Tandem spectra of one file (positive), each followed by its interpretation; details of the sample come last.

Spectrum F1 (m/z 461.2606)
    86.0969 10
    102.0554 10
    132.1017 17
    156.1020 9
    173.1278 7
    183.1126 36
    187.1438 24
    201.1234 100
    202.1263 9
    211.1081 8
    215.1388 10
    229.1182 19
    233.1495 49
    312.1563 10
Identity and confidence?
Likely formula C20H36N4O8 ([M+H]+, ion C20H37N4O8+). Estimated probability 0.99. Retention 2.8 min.
Possible structures for C20H36N4O8 [M+H]+ (probability): CC(C)CC(NC(=O)C(NC(=O)C(NC(=O)C(N)CCC(=O)O)C(C)C)C(C)O)C(=O)O (in silico) 0.08; CCC(C)C(NC(=O)C(NC(=O)C(NC(=O)C(N)CCC(=O)O)C(C)C)C(C)O)C(=O)O (in silico) 0.05; other 0.87
Peak formulas, by exact mass: 86.0969: C5H12N+; 102.0554: C4H8NO2+; 132.1017: C6H14NO2+; 156.1020: C8H14NO2+; 173.1278: C8H17N2O2+; 183.1126: C9H15N2O2+; 187.1438: C9H19N2O2+; 201.1234: C9H17N2O3+; 211.1081: C10H15N2O3+; 215.1388: C10H19N2O3+; 229.1182: C10H17N2O4+; 233.1495: C10H21N2O4+

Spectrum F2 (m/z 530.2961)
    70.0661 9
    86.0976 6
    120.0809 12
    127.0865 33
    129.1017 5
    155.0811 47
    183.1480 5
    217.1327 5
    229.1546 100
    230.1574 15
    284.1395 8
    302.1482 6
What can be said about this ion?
Likely formula C27H39N5O6 ([M+H]+, ion C27H40N5O6+). Likely class: Polypeptides. Estimated probability 0.98. Retention 3.8 min.
Possible structures for C27H39N5O6 [M+H]+ (probability): CCC(C)C(NC(=O)C1CCCN1C(=O)C(Cc1ccccc1)NC(=O)C1CCCN1C(=O)CN)C(=O)O 0.49; CC(C)CC(NC(=O)C1CCCN1C(=O)C(Cc1ccccc1)NC(=O)C1CCCN1C(=O)CN)C(=O)O 0.21; other 0.30
Peak formulas, by exact mass: 127.0865: C6H11N2O+; 155.0811: C7H11N2O2+; 217.1327: C13H17N2O+; 229.1546: C11H21N2O3+; 284.1395: C16H18N3O2+

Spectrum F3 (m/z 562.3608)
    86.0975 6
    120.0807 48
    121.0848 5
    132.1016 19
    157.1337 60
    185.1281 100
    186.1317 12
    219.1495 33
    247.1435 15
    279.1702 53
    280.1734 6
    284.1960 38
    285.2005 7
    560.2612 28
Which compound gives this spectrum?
Likely formula C29H47N5O6 ([M+H]+, ion C29H48N5O6+). Likely class: Polypeptides. Estimated probability 0.97. Retention 4.4 min.
Peak formulas, by exact mass: 132.1016: C6H14NO2+; 157.1337: C8H17N2O+; 185.1281: C9H17N2O2+; 219.1495: C13H19N2O+; 247.1435: C14H19N2O2+; 279.1702: C15H23N2O3+; 284.1960: C14H26N3O3+

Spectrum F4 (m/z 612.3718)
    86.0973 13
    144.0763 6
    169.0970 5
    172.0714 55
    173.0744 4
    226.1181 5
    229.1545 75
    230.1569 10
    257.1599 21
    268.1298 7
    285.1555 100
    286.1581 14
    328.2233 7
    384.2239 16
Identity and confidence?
Likely formula C28H49N7O8 ([M+H]+, ion C28H50N7O8+). Estimated probability 0.91. Retention 3.7 min.
Peak formulas, by exact mass: 86.0973: C5H12N+; 144.0763: C5H10N3O2+; 169.0970: C8H13N2O2+; 172.0714: C6H10N3O3+; 226.1181: C10H16N3O3+; 229.1545: C11H21N2O3+; 257.1599: C11H21N4O3+; 285.1555: C12H21N4O4+; 384.2239: C17H30N5O5+

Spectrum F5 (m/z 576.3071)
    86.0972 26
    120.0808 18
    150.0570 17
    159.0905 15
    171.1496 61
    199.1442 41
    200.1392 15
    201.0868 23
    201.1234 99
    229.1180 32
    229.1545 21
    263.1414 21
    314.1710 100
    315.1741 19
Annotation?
Likely formula C25H45N5O8S ([M+H]+, ion C25H46N5O8S+). Estimated probability 0.98. Retention 3.4 min.
Possible structures for C25H45N5O8S [M+H]+ (probability): CSCCC(NC(=O)C(CC(C)C)NC(=O)C(CC(=O)O)NC(=O)C(NC(=O)C(N)C(C)C)C(C)C)C(=O)O (in silico) 0.09; CCC(C)C(NC(=O)C(CC(=O)O)NC(=O)C(NC(=O)C(N)C(C)C)C(C)C)C(=O)NC(CCSC)C(=O)O (in silico) 0.05; other 0.86
Peak formulas, by exact mass: 86.0972: C5H12N+; 171.1496: C9H19N2O+; 199.1442: C10H19N2O2+; 200.1392: C9H18N3O2+; 201.0868: C8H13N2O4+; 201.1234: C9H17N2O3+; 229.1180: C10H17N2O4+; 229.1545: C11H21N2O3+; 314.1710: C14H24N3O5+

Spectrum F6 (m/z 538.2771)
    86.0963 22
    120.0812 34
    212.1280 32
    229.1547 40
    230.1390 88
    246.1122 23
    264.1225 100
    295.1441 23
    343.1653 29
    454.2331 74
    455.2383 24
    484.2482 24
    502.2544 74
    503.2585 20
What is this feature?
Likely formula C26H39N3O9 ([M+H]+, ion C26H40N3O9+). Estimated probability 0.96. Retention 3.4 min.
Peak formulas, by exact mass: 86.0963: C5H12N+; 212.1280: C11H18NO3+; 229.1547: C11H21N2O3+; 230.1390: C11H20NO4+; 246.1122: C14H16NO3+; 264.1225: C14H18NO4+; 295.1441: C18H19N2O2+; 343.1653: C19H23N2O4+; 454.2331: C25H32N3O5+ loss of CH8O4; 502.2544: C26H36N3O7+ loss of 2 H2O

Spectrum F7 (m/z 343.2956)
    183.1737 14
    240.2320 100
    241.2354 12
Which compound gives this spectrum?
Ion formula C19H39N2O3+; adduct and structure open. Likely class: Carboxylic acids and derivatives. Estimated probability 1.00. Retention 5.2 min.
Peak formulas, by exact mass: 183.1737: C12H23O+; 240.2320: C15H30NO+

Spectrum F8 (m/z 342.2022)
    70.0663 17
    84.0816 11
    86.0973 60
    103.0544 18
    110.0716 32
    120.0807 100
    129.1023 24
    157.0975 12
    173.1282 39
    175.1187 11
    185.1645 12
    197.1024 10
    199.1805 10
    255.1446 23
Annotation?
Ion formula C16H28N3O5+; adduct and structure open. Another ion of the same compound would help confirm this. Estimated probability 0.92. Retention 3.3 min.
Peak formulas, by exact mass: 84.0816: C5H10N+; 86.0973: C5H12N+; 103.0544: C8H7+; 110.0716: C5H8N3+; 157.0975: C7H13N2O2+; 173.1282: C8H17N2O2+; 185.1645: C10H21N2O+; 199.1805: C11H23N2O+

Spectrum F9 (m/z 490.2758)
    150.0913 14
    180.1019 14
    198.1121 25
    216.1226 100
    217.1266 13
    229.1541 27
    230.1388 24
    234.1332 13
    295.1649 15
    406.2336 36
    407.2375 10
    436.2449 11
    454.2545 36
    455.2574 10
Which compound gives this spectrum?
Likely formula C22H39N3O9 ([M+H]+, ion C22H40N3O9+). Likely class: Carboxylic acids and derivatives. Estimated probability 0.90. Retention 2.7 min.
Peak formulas, by exact mass: 150.0913: C9H12NO+; 180.1019: C10H14NO2+; 198.1121: C10H16NO3+; 216.1226: C10H18NO4+; 229.1541: C11H21N2O3+; 230.1388: C11H20NO4+; 234.1332: C10H20NO5+; 295.1649: C15H23N2O4+; 406.2336: C21H32N3O5+ loss of CH8O4; 436.2449: C22H34N3O6+ loss of 3 H2O; 454.2545: C22H36N3O7+ loss of 2 H2O

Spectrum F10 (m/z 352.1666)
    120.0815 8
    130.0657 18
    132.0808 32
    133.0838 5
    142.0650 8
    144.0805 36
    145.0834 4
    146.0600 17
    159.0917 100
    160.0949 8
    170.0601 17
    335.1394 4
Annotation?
Level 2: Trp-Phe | C20H21N3O3 | [M+H]+ | N(C(=O)C(N)Cc1c[nH]c2ccccc12)C(Cc1ccccc1)C(=O)O. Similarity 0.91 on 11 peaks. Retention 3.5 min.
Peak formulas, by exact mass: 130.0657: C9H8N+ indolylmethyl (quinolinium); 132.0808: C9H10N+ (piece *Cc1c[nH]c2ccccc12); 142.0650: C10H8N+; 144.0805: C10H10N+; 146.0600: C9H8NO+; 159.0917: C10H11N2+ tryptophan immonium; 170.0601: C11H8NO+; 335.1394: C20H19N2O3+ loss of NH3

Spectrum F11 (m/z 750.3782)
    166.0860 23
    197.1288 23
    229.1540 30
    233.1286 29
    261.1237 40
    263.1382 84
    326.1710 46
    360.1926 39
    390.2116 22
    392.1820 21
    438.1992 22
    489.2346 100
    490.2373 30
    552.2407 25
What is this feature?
Formula C39H49F2N7O6 ([M+H]+), rings plus double bonds: 18. No structure assigned. Retention 3.6 min.
Peak formulas, by exact mass: 166.0860: C9H12NO2+; 229.1540: C11H21N2O3+; 263.1382: C14H19N2O3+; 489.2346: C30H31F2N2O2+; 552.2407: C29H32F2N5O4+

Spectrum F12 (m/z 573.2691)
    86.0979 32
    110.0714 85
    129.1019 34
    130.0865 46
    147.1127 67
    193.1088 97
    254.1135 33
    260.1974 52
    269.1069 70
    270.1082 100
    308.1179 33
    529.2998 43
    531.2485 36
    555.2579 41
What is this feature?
Ion C25H34FN10O5+; neutral C25H33FN10O5, RDBE 14; structure open. Retention 3.2 min.
Peak formulas, by exact mass: 130.0865: C6H12NO2+; 147.1127: C6H15N2O2+; 260.1974: C12H26N3O3+; 270.1082: C11H16N3O5+; 531.2485: C24H32FN8O5+ loss of CH2N2; 555.2579: C25H32FN10O4+ loss of H2O

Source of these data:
Source: Mus musculus
MS platform: impact
Method: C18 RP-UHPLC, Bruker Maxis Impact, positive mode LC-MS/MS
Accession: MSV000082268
